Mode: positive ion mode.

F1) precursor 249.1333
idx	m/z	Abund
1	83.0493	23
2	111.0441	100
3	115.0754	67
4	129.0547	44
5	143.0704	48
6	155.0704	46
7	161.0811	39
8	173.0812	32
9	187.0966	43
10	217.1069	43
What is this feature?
C11H21O6+; most likely C11H20O6 as [M+H]+. No structure assigned. Estimated probability 0.98. Retention time: 480 s.
Ranked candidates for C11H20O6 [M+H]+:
6-O-[2-(2-hydroxyethoxy)ethyl] 1-O-methyl hexanedioate, COC(=O)CCCCC(=O)OCCOCCO (in silico) 13%
O=C(O)CCCCCC(=O)OCCOCCO (in silico) 4%
not listed 83%
Peaks:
83.0493 = C5H7O+ (loss of C6H14O5)
111.0441 = C6H7O2+ (loss of C5H14O4)
115.0754 = C6H11O2+ (loss of C5H10O4)
129.0547 = C6H9O3+ (loss of C5H12O3)
143.0704 = C7H11O3+ (loss of C4H10O3)
155.0704 = C8H11O3+ (loss of C3H10O3)
161.0811 = C7H13O4+ (loss of C4H8O2)
173.0812 = C8H13O4+ (loss of C3H8O2)
187.0966 = C9H15O4+ (loss of C2H6O2)
217.1069 = C10H17O5+ (loss of CH4O)

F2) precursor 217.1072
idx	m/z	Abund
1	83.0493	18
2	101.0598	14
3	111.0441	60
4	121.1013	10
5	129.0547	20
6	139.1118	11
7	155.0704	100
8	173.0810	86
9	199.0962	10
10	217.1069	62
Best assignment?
Ion formula C10H17O5+; adduct and structure open. Estimated probability 0.99. Retention time: 492 s.
Peaks:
83.0493 = C5H7O+ (loss of C5H10O4)
101.0598 = C5H9O2+ (loss of C5H8O3)
111.0441 = C6H7O2+ (loss of C4H10O3)
121.1013 = C9H13+ (loss of CH4O5)
129.0547 = C6H9O3+ (loss of C4H8O2)
139.1118 = C9H15O+ (loss of CH2O4)
155.0704 = C8H11O3+ (loss of C2H6O2)
173.0810 = C8H13O4+ (loss of C2H4O)
199.0962 = C10H15O4+ (loss of H2O)
217.1069 = precursor

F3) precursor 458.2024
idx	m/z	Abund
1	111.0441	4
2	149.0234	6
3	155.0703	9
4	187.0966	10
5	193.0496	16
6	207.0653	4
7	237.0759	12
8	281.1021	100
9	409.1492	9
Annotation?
C21H32NO10+; most likely C21H28O10 as [M+NH4]+. No structure assigned. Estimated probability 0.97. Retention time: 491 s.
Peaks:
149.0234 = C8H5O3+
155.0703 = C8H11O3+
187.0966 = C9H15O4+
193.0496 = C10H9O4+
207.0653 = C11H11O4+
237.0759 = C12H13O5+
281.1021 = C14H17O6+ (loss of C7H15NO4)
409.1492 = C20H25O9+ (loss of CH7NO)

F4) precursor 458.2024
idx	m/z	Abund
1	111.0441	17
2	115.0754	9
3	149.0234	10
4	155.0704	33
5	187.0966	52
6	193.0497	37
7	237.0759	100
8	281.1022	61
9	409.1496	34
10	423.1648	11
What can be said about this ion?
C21H32NO10+; most likely C21H28O10 as [M+NH4]+. No structure assigned. Estimated probability 0.87. Retention time: 485 s.
Peaks:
111.0441 = C6H7O2+
115.0754 = C6H11O2+
149.0234 = C8H5O3+
155.0704 = C8H11O3+
187.0966 = C9H15O4+
193.0497 = C10H9O4+
237.0759 = C12H13O5+
281.1022 = C14H17O6+ (loss of C7H15NO4)
409.1496 = C20H25O9+ (loss of CH7NO)
423.1648 = C21H27O9+ (loss of H2O + NH3)

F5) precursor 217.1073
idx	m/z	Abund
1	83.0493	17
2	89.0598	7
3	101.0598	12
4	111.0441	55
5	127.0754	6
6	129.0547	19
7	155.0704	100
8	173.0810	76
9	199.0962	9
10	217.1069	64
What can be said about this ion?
Ion formula C10H17O5+; adduct and structure open. Estimated probability 0.99. Retention time: 504 s.
Peaks:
83.0493 = C5H7O+ (loss of C5H10O4)
89.0598 = C4H9O2+ (loss of C6H8O3)
101.0598 = C5H9O2+ (loss of C5H8O3)
111.0441 = C6H7O2+ (loss of C4H10O3)
127.0754 = C7H11O2+ (loss of C3H6O3)
129.0547 = C6H9O3+ (loss of C4H8O2)
155.0704 = C8H11O3+ (loss of C2H6O2)
173.0810 = C8H13O4+ (loss of C2H4O)
199.0962 = C10H15O4+ (loss of H2O)
217.1069 = precursor

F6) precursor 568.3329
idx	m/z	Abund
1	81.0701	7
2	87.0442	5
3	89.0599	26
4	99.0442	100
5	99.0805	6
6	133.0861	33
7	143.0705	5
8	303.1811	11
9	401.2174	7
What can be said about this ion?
C26H50NO12+; most likely C26H46O12 as [M+NH4]+. No structure assigned. Estimated probability 0.96. Retention time: 505 s.
Peaks:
81.0701 = C6H9+
87.0442 = C4H7O2+
89.0599 = C4H9O2+
99.0442 = C5H7O2+
99.0805 = C6H11O+
133.0861 = C6H13O3+
143.0705 = C7H11O3+
303.1811 = C15H27O6+

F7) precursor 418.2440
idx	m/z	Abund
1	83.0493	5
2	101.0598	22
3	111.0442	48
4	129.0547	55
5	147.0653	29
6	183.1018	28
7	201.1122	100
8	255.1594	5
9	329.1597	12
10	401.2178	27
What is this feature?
[M+NH4]+ of C20H32O8. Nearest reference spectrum (AA-BD)2 cylic, O=C1CCCCC(=O)OCCCCOC(=O)CCCCC(=O)OCCCCO1; the fit is partial, so an isomer is as likely. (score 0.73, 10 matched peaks). Retention time: 490 s.
Peaks:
83.0493 = C5H7O+
101.0598 = C5H9O2+
111.0442 = C6H7O2+
129.0547 = C6H9O3+
147.0653 = C6H11O4+
183.1018 = C10H15O3+
201.1122 = C10H17O4+
255.1594 = C14H23O4+ (loss of C6H13NO4)
401.2178 = C20H33O8+ (loss of NH3)

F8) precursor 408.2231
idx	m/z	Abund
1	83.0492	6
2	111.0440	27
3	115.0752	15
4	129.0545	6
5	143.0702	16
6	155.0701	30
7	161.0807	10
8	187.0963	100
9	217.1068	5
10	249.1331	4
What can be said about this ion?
C18H34NO9+; most likely C18H30O9 as [M+NH4]+. No structure assigned. Likely class: Carboxylic acids and derivatives. Estimated probability 0.99. Retention time: 514 s.
Ranked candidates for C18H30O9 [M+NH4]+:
COC(=O)CCCCC(=O)OCCOCCOC(=O)CCCCC(=O)OC (in silico) 16%
CCCC(C(=O)OC)C(=O)OCCOCCOC(=O)C(CCC)C(=O)OC 5%
COC(=O)C(C(=O)OCCOCCOC(=O)C(C(=O)OC)C(C)C)C(C)C 5%
not listed 74%
Peaks:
83.0492 = C5H7O+
111.0440 = C6H7O2+
115.0752 = C6H11O2+
129.0545 = C6H9O3+
143.0702 = C7H11O3+
155.0701 = C8H11O3+
161.0807 = C7H13O4+
187.0963 = C9H15O4+
217.1068 = C10H17O5+ (loss of C8H17NO4)
249.1331 = C11H21O6+ (loss of C7H13NO3)

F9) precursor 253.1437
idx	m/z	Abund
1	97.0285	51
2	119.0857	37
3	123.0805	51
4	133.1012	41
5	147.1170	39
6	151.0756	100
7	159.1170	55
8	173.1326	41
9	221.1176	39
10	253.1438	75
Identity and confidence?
Ion formula C14H21O4+; adduct and structure open. Estimated probability 0.99. Retention time: 493 s.
Peaks:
97.0285 = C5H5O2+ (loss of C9H16O2)
119.0857 = C9H11+ (loss of C5H10O4)
123.0805 = C8H11O+ (loss of C6H10O3)
133.1012 = C10H13+ (loss of C4H8O4)
147.1170 = C11H15+ (loss of C3H6O4)
151.0756 = C9H11O2+ (loss of C5H10O2)
159.1170 = C12H15+ (loss of C2H6O4)
173.1326 = C13H17+ (loss of CH4O4)
221.1176 = C13H17O3+ (loss of CH4O)
253.1438 = precursor

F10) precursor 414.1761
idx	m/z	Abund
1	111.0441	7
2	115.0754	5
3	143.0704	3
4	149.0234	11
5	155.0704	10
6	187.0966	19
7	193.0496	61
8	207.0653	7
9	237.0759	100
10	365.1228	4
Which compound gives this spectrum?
C19H28NO9+; most likely C19H24O9 as [M+NH4]+. No structure assigned. Estimated probability 0.97. Retention time: 481 s.
Peaks:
111.0441 = C6H7O2+
115.0754 = C6H11O2+
149.0234 = C8H5O3+
155.0704 = C8H11O3+
187.0966 = C9H15O4+
193.0496 = C10H9O4+
207.0653 = C11H11O4+
237.0759 = C12H13O5+ (loss of C7H15NO4)
365.1228 = C18H21O8+ (loss of CH7NO)

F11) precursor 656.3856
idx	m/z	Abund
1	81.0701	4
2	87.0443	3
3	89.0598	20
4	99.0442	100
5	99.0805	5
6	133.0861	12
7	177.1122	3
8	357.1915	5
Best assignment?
C30H58NO14+; most likely C30H54O14 as [M+NH4]+. No structure assigned. Likely class: Carboxylic acids and derivatives. Estimated probability 0.99. Retention time: 516 s.
Peaks:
81.0701 = C6H9+
89.0598 = C4H9O2+
99.0442 = C5H7O2+
99.0805 = C6H11O+
133.0861 = C6H13O3+
357.1915 = C18H29O7+

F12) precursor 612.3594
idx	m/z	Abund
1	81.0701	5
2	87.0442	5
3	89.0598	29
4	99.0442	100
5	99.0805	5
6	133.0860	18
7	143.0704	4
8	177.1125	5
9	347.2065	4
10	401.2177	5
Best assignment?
C28H54NO13+; most likely C28H50O13 as [M+NH4]+. No structure assigned. Estimated probability 0.98. Retention time: 505 s.
Peaks:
81.0701 = C6H9+
87.0442 = C4H7O2+
89.0598 = C4H9O2+
99.0442 = C5H7O2+
99.0805 = C6H11O+
133.0860 = C6H13O3+
143.0704 = C7H11O3+
177.1125 = C8H17O4+

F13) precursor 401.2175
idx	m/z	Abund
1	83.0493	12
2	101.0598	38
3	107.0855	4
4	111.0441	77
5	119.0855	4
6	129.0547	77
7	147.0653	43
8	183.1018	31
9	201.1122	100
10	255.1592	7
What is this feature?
Ion formula C20H33O8+; adduct and structure open. Likely class: Carboxylic acids and derivatives. Estimated probability 1.00. Retention time: 514 s.
Peaks:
83.0493 = C5H7O+
101.0598 = C5H9O2+
111.0441 = C6H7O2+
119.0855 = C9H11+
129.0547 = C6H9O3+
147.0653 = C6H11O4+
183.1018 = C10H15O3+
201.1122 = C10H17O4+
255.1592 = C14H23O4+ (loss of C6H10O4)

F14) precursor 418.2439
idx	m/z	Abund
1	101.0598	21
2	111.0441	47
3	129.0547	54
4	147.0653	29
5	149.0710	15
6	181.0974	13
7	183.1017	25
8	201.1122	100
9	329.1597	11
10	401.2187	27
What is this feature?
Ion formula C20H36NO8+; adduct and structure open. Estimated probability 1.00. Retention time: 502 s.
Peaks:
101.0598 = C5H9O2+
111.0441 = C6H7O2+
129.0547 = C6H9O3+
147.0653 = C6H11O4+
183.1017 = C10H15O3+
201.1122 = C10H17O4+
329.1597 = C16H25O7+ (loss of C4H11NO)
401.2187 = C20H33O8+ (loss of NH3)

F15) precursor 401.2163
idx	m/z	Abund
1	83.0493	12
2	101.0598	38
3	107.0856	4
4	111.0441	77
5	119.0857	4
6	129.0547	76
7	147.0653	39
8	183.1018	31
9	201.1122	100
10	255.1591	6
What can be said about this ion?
Ion formula C20H33O8+; adduct and structure open. Likely class: Carboxylic acids and derivatives. Estimated probability 1.00. Retention time: 479 s.
Peaks:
83.0493 = C5H7O+
101.0598 = C5H9O2+
111.0441 = C6H7O2+
119.0857 = C9H11+
129.0547 = C6H9O3+
147.0653 = C6H11O4+
183.1018 = C10H15O3+
201.1122 = C10H17O4+
255.1591 = C14H23O4+ (loss of C6H10O4)

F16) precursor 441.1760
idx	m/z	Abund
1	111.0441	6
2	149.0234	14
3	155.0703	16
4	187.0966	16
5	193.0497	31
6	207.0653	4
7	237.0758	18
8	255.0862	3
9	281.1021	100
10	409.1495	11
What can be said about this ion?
Best ion formula, uncertain: C21H29O10+. Estimated probability 0.80. Retention time: 487 s.
Peaks:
111.0441 = C6H7O2+
149.0234 = C8H5O3+
155.0703 = C8H11O3+
187.0966 = C9H15O4+
193.0497 = C10H9O4+
237.0758 = C12H13O5+
281.1021 = C14H17O6+ (loss of C7H12O4)
409.1495 = C20H25O9+ (loss of CH4O)

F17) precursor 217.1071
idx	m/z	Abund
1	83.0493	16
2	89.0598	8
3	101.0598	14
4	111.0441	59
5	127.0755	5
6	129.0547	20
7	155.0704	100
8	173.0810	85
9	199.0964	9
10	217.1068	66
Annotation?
Ion formula C10H17O5+; adduct and structure open. Estimated probability 0.99. Retention time: 511 s.
Peaks:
83.0493 = C5H7O+ (loss of C5H10O4)
89.0598 = C4H9O2+ (loss of C6H8O3)
101.0598 = C5H9O2+ (loss of C5H8O3)
111.0441 = C6H7O2+ (loss of C4H10O3)
127.0755 = C7H11O2+ (loss of C3H6O3)
129.0547 = C6H9O3+ (loss of C4H8O2)
155.0704 = C8H11O3+ (loss of C2H6O2)
173.0810 = C8H13O4+ (loss of C2H4O)
199.0964 = C10H15O4+ (loss of H2O)
217.1068 = precursor

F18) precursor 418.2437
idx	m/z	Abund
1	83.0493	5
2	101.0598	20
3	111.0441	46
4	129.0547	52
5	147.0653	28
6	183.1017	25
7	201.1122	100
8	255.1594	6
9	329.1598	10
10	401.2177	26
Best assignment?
Tentative: (AA-BD)2 cylic (C20H32O8, [M+NH4]+), O=C1CCCCC(=O)OCCCCOC(=O)CCCCC(=O)OCCCCO1, or a close isomer. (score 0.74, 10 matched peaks). Retention time: 509 s.
Peaks:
83.0493 = C5H7O+
101.0598 = C5H9O2+
111.0441 = C6H7O2+
129.0547 = C6H9O3+
147.0653 = C6H11O4+
183.1017 = C10H15O3+
201.1122 = C10H17O4+
255.1594 = C14H23O4+ (loss of C6H13NO4)
401.2177 = C20H33O8+ (loss of NH3)

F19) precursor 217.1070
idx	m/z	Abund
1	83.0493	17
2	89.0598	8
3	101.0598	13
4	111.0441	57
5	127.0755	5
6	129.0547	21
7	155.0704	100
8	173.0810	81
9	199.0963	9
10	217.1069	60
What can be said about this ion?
Ion formula C10H17O5+; adduct and structure open. May be an in-source fragment. Estimated probability 0.99. Retention time: 480 s.
Peaks:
83.0493 = C5H7O+ (loss of C5H10O4)
89.0598 = C4H9O2+ (loss of C6H8O3)
101.0598 = C5H9O2+ (loss of C5H8O3)
111.0441 = C6H7O2+ (loss of C4H10O3)
127.0755 = C7H11O2+ (loss of C3H6O3)
129.0547 = C6H9O3+ (loss of C4H8O2)
155.0704 = C8H11O3+ (loss of C2H6O2)
173.0810 = C8H13O4+ (loss of C2H4O)
199.0963 = C10H15O4+ (loss of H2O)
217.1069 = precursor

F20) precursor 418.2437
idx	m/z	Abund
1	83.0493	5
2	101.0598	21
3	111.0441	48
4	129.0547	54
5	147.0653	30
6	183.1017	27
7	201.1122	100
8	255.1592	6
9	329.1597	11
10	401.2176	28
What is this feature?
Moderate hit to (AA-BD)2 cylic, O=C1CCCCC(=O)OCCCCOC(=O)CCCCC(=O)OCCCCO1; C20H32O8 as [M+NH4]+. The formula is firmer than the structure. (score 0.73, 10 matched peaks). Retention time: 516 s.
Peaks:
83.0493 = C5H7O+
101.0598 = C5H9O2+
111.0441 = C6H7O2+
129.0547 = C6H9O3+
147.0653 = C6H11O4+
183.1017 = C10H15O3+
201.1122 = C10H17O4+
255.1592 = C14H23O4+ (loss of C6H13NO4)
401.2176 = C20H33O8+ (loss of NH3)

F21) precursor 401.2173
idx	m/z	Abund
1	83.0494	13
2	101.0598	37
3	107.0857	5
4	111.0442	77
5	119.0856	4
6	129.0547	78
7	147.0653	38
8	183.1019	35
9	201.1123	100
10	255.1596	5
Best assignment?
Ion formula C20H33O8+; adduct and structure open. Likely class: Carboxylic acids and derivatives. Estimated probability 1.00. Retention time: 494 s.
Peaks:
83.0494 = C5H7O+
101.0598 = C5H9O2+
107.0857 = C8H11+
111.0442 = C6H7O2+
129.0547 = C6H9O3+
147.0653 = C6H11O4+
183.1019 = C10H15O3+
201.1123 = C10H17O4+
255.1596 = C14H23O4+ (loss of C6H10O4)

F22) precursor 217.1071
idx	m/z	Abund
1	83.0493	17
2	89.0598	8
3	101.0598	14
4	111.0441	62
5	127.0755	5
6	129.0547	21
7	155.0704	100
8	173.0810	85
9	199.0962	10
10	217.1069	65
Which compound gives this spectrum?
Ion formula C10H17O5+; adduct and structure open. Estimated probability 0.99. Retention time: 518 s.
Peaks:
83.0493 = C5H7O+ (loss of C5H10O4)
89.0598 = C4H9O2+ (loss of C6H8O3)
101.0598 = C5H9O2+ (loss of C5H8O3)
111.0441 = C6H7O2+ (loss of C4H10O3)
127.0755 = C7H11O2+ (loss of C3H6O3)
129.0547 = C6H9O3+ (loss of C4H8O2)
155.0704 = C8H11O3+ (loss of C2H6O2)
173.0810 = C8H13O4+ (loss of C2H4O)
199.0962 = C10H15O4+ (loss of H2O)
217.1069 = precursor

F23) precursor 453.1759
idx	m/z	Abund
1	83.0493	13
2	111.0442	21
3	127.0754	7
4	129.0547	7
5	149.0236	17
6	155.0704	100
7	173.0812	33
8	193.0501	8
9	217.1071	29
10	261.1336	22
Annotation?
Best ion formula, uncertain: C22H29O10+. Likely class: Carboxylic acids and derivatives. Estimated probability 0.85. Retention time: 503 s.
Peaks:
83.0493 = C5H7O+
111.0442 = C6H7O2+
127.0754 = C7H11O2+
129.0547 = C6H9O3+
149.0236 = C8H5O3+
155.0704 = C8H11O3+
173.0812 = C8H13O4+
193.0501 = C10H9O4+
217.1071 = C10H17O5+
261.1336 = C12H21O6+ (loss of C10H8O4)

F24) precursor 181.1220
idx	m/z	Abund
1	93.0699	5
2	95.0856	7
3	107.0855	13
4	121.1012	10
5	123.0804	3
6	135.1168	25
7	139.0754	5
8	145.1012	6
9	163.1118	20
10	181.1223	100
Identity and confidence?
[M+H]+, C11H16O2, C1CC(C)(C)C2=CC(=O)OC2(C)C1, Dihydroactinidiolide [level 2]. Retention time: 478 s.
Peaks:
93.0699 = C7H9+ (loss of C4H8O2)
95.0856 = C7H11+ (loss of C4H6O2)
107.0855 = C8H11+ (loss of C3H6O2)
121.1012 = C9H13+ (loss of C2H4O2)
123.0804 = C8H11O+ (loss of C3H6O)
135.1168 = C10H15+ (loss of CH2O2)
139.0754 = C8H11O2+ (loss of C3H6)
145.1012 = C11H13+ (loss of 2 H2O)
163.1118 = C11H15O+ (loss of H2O)
181.1223 = precursor

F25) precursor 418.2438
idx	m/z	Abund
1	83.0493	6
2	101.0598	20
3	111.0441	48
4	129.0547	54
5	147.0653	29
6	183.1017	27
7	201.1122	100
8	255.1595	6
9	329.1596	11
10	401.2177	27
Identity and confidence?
[M+NH4]+ of C20H32O8. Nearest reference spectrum (AA-BD)2 cylic, C1CCCC(=O)OCCCCOC(=O)CCCCC(=O)OCCCCOC1=O; the fit is partial, so an isomer is as likely. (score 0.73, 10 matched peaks). Retention time: 484 s.
Peaks:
83.0493 = C5H7O+
101.0598 = C5H9O2+
111.0441 = C6H7O2+
129.0547 = C6H9O3+
147.0653 = C6H11O4+
183.1017 = C10H15O3+
201.1122 = C10H17O4+
255.1595 = C14H23O4+ (loss of C6H13NO4)
401.2177 = C20H33O8+ (loss of NH3)

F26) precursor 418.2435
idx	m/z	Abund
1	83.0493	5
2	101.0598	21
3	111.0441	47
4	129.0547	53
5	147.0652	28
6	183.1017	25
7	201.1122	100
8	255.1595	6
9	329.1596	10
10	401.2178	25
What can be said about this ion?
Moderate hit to (AA-BD)2 cylic, O=C1CCCCC(=O)OCCCCOC(=O)CCCCC(=O)OCCCCO1; C20H32O8 as [M+NH4]+. The formula is firmer than the structure. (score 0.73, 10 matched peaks). Retention time: 478 s.
Peaks:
83.0493 = C5H7O+
101.0598 = C5H9O2+
111.0441 = C6H7O2+
129.0547 = C6H9O3+
147.0652 = C6H11O4+
183.1017 = C10H15O3+
201.1122 = C10H17O4+
255.1595 = C14H23O4+ (loss of C6H13NO4)
401.2178 = C20H33O8+ (loss of NH3)

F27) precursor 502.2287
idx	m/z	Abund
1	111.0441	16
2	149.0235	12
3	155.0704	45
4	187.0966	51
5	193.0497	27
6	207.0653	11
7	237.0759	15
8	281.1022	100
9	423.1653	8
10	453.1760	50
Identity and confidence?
C23H36NO11+; most likely C23H32O11 as [M+NH4]+. No structure assigned. Likely class: Carboxylic acids and derivatives. Estimated probability 0.91. Retention time: 490 s.
Peaks:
111.0441 = C6H7O2+
149.0235 = C8H5O3+
155.0704 = C8H11O3+
187.0966 = C9H15O4+
193.0497 = C10H9O4+
207.0653 = C11H11O4+
237.0759 = C12H13O5+
281.1022 = C14H17O6+
423.1653 = C21H27O9+ (loss of C2H9NO2)
453.1760 = C22H29O10+ (loss of CH7NO)

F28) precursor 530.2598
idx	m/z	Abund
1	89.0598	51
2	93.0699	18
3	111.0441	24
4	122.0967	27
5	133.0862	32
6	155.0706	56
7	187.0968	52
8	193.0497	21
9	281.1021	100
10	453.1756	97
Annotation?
Ion formula C25H40NO11+; adduct and structure open. Estimated probability 0.97. Retention time: 486 s.
Peaks:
89.0598 = C4H9O2+
93.0699 = C7H9+
111.0441 = C6H7O2+
133.0862 = C6H13O3+
155.0706 = C8H11O3+
187.0968 = C9H15O4+
193.0497 = C10H9O4+
281.1021 = C14H17O6+
453.1756 = C22H29O10+ (loss of C3H11NO)

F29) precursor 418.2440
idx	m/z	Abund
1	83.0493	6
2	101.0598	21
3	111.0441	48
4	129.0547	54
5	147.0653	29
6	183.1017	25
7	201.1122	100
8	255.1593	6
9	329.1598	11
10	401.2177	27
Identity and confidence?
Tentative: (AA-BD)2 cylic (C20H32O8, [M+NH4]+), O=C1CCCCC(=O)OCCCCOC(=O)CCCCC(=O)OCCCCO1, or a close isomer. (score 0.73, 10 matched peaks). Retention time: 496 s.
Peaks:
83.0493 = C5H7O+
101.0598 = C5H9O2+
111.0441 = C6H7O2+
129.0547 = C6H9O3+
147.0653 = C6H11O4+
183.1017 = C10H15O3+
201.1122 = C10H17O4+
255.1593 = C14H23O4+ (loss of C6H13NO4)
401.2177 = C20H33O8+ (loss of NH3)

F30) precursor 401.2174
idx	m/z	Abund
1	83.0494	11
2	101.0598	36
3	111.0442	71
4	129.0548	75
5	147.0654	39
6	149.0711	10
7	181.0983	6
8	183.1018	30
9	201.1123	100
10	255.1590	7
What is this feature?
Ion formula C20H33O8+; adduct and structure open. Estimated probability 1.00. Retention time: 507 s.
Peaks:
83.0494 = C5H7O+
101.0598 = C5H9O2+
111.0442 = C6H7O2+
129.0548 = C6H9O3+
147.0654 = C6H11O4+
183.1018 = C10H15O3+
201.1123 = C10H17O4+
255.1590 = C14H23O4+ (loss of C6H10O4)

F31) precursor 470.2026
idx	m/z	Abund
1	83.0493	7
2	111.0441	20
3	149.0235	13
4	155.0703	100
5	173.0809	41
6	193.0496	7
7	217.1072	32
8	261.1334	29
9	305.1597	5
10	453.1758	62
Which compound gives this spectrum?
C22H32NO10+; most likely C22H28O10 as [M+NH4]+. No structure assigned. Estimated probability 0.93. Retention time: 501 s.
Ranked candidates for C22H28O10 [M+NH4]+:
O=C1CCCCC(=O)OCCOCCOC(=O)c2ccccc2C(=O)OCCOCCO1 43%
O=C1CCCCC(=O)OCCOCCOC(=O)c2cccc(c2)C(=O)OCCOCCO1 5%
O=C1CCCCC(=O)OCCOC(=O)c2ccccc2C(=O)OCCOCCOCCO1 (in silico) 4%
not listed 48%
Peaks:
83.0493 = C5H7O+
111.0441 = C6H7O2+
149.0235 = C8H5O3+
155.0703 = C8H11O3+
173.0809 = C8H13O4+
193.0496 = C10H9O4+
217.1072 = C10H17O5+
261.1334 = C12H21O6+
305.1597 = C14H25O7+ (loss of C8H7NO3)
453.1758 = C22H29O10+ (loss of NH3)

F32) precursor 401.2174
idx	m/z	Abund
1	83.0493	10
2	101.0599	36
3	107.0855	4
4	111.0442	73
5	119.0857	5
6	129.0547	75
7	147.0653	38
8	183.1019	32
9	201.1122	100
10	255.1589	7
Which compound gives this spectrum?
Ion formula C20H33O8+; adduct and structure open. Estimated probability 1.00. Retention time: 482 s.
Peaks:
83.0493 = C5H7O+
101.0599 = C5H9O2+
107.0855 = C8H11+
111.0442 = C6H7O2+
119.0857 = C9H11+
129.0547 = C6H9O3+
147.0653 = C6H11O4+
183.1019 = C10H15O3+
201.1122 = C10H17O4+
255.1589 = C14H23O4+ (loss of C6H10O4)

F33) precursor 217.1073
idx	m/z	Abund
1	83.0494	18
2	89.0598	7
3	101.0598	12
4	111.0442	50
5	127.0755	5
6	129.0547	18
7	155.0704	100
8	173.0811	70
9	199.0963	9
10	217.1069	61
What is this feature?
Ion formula C10H17O5+; adduct and structure open. Estimated probability 0.99. Retention time: 498 s.
Peaks:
83.0494 = C5H7O+ (loss of C5H10O4)
89.0598 = C4H9O2+ (loss of C6H8O3)
101.0598 = C5H9O2+ (loss of C5H8O3)
111.0442 = C6H7O2+ (loss of C4H10O3)
127.0755 = C7H11O2+ (loss of C3H6O3)
129.0547 = C6H9O3+ (loss of C4H8O2)
155.0704 = C8H11O3+ (loss of C2H6O2)
173.0811 = C8H13O4+ (loss of C2H4O)
199.0963 = C10H15O4+ (loss of H2O)
217.1069 = precursor

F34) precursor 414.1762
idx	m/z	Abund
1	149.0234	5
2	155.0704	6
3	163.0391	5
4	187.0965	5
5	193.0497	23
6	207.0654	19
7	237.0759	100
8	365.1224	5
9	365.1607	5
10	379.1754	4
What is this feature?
C19H28NO9+; most likely C19H24O9 as [M+NH4]+. No structure assigned. Likely class: Carboxylic acids and derivatives. Estimated probability 0.97. Retention time: 488 s.
Peaks:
149.0234 = C8H5O3+
155.0704 = C8H11O3+
163.0391 = C9H7O3+
187.0965 = C9H15O4+
193.0497 = C10H9O4+
207.0654 = C11H11O4+
237.0759 = C12H13O5+ (loss of C7H15NO4)
365.1224 = C18H21O8+ (loss of CH7NO)

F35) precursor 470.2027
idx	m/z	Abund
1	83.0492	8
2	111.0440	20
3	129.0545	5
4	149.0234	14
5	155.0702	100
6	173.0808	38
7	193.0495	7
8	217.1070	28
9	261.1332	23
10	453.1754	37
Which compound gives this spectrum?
C22H32NO10+; most likely C22H28O10 as [M+NH4]+. No structure assigned. Likely class: Carboxylic acids and derivatives. Estimated probability 0.93. Retention time: 495 s.
Ranked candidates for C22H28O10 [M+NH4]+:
O=C1CCCCC(=O)OCCOCCOC(=O)c2ccccc2C(=O)OCCOCCO1 43%
O=C1CCCCC(=O)OCCOCCOC(=O)c2cccc(c2)C(=O)OCCOCCO1 5%
O=C1CCCCC(=O)OCCOC(=O)c2ccccc2C(=O)OCCOCCOCCO1 (in silico) 4%
not listed 48%
Peaks:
83.0492 = C5H7O+
111.0440 = C6H7O2+
129.0545 = C6H9O3+
149.0234 = C8H5O3+
155.0702 = C8H11O3+
173.0808 = C8H13O4+
193.0495 = C10H9O4+
217.1070 = C10H17O5+
261.1332 = C12H21O6+
453.1754 = C22H29O10+ (loss of NH3)

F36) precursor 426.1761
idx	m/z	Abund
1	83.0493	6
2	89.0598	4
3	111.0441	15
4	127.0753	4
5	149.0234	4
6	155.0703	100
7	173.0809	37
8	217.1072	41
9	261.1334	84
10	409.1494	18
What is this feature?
C20H28NO9+; most likely C20H24O9 as [M+NH4]+. No structure assigned. Likely class: Carboxylic acids and derivatives. Estimated probability 0.99. Retention time: 509 s.
Ranked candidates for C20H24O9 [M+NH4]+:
O=C1CCCCC(=O)OCCOC(=O)c2ccccc2C(=O)OCCOCCO1 42%
O=C1CCCCC(=O)OCCOC(=O)c2cccc(c2)C(=O)OCCOCCO1 12%
not listed 46%
Peaks:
83.0493 = C5H7O+
111.0441 = C6H7O2+
149.0234 = C8H5O3+
155.0703 = C8H11O3+
173.0809 = C8H13O4+
217.1072 = C10H17O5+
261.1334 = C12H21O6+ (loss of C8H7NO3)
409.1494 = C20H25O9+ (loss of NH3)

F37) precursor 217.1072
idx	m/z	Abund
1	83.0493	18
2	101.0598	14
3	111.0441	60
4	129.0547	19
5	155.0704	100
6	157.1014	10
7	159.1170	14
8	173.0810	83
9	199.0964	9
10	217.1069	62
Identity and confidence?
Ion formula C10H17O5+; adduct and structure open. May be an in-source fragment. Estimated probability 0.99. Retention time: 486 s.
Peaks:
83.0493 = C5H7O+ (loss of C5H10O4)
101.0598 = C5H9O2+ (loss of C5H8O3)
111.0441 = C6H7O2+ (loss of C4H10O3)
129.0547 = C6H9O3+ (loss of C4H8O2)
155.0704 = C8H11O3+ (loss of C2H6O2)
173.0810 = C8H13O4+ (loss of C2H4O)
199.0964 = C10H15O4+ (loss of H2O)
217.1069 = precursor

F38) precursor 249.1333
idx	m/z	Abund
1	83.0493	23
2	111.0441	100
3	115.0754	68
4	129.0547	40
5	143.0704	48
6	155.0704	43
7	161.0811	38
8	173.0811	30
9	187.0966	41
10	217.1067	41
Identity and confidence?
C11H21O6+; most likely C11H20O6 as [M+H]+. No structure assigned. Estimated probability 0.97. Retention time: 499 s.
Ranked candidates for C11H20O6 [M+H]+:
6-O-[2-(2-hydroxyethoxy)ethyl] 1-O-methyl hexanedioate, COC(=O)CCCCC(=O)OCCOCCO (in silico) 13%
O=C(O)CCCCCC(=O)OCCOCCO (in silico) 4%
not listed 83%
Peaks:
83.0493 = C5H7O+ (loss of C6H14O5)
111.0441 = C6H7O2+ (loss of C5H14O4)
115.0754 = C6H11O2+ (loss of C5H10O4)
129.0547 = C6H9O3+ (loss of C5H12O3)
143.0704 = C7H11O3+ (loss of C4H10O3)
155.0704 = C8H11O3+ (loss of C3H10O3)
161.0811 = C7H13O4+ (loss of C4H8O2)
173.0811 = C8H13O4+ (loss of C3H8O2)
187.0966 = C9H15O4+ (loss of C2H6O2)
217.1067 = C10H17O5+ (loss of CH4O)

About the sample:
Source given for the study: environmental samples
MS platform: Q Exactive
Preparation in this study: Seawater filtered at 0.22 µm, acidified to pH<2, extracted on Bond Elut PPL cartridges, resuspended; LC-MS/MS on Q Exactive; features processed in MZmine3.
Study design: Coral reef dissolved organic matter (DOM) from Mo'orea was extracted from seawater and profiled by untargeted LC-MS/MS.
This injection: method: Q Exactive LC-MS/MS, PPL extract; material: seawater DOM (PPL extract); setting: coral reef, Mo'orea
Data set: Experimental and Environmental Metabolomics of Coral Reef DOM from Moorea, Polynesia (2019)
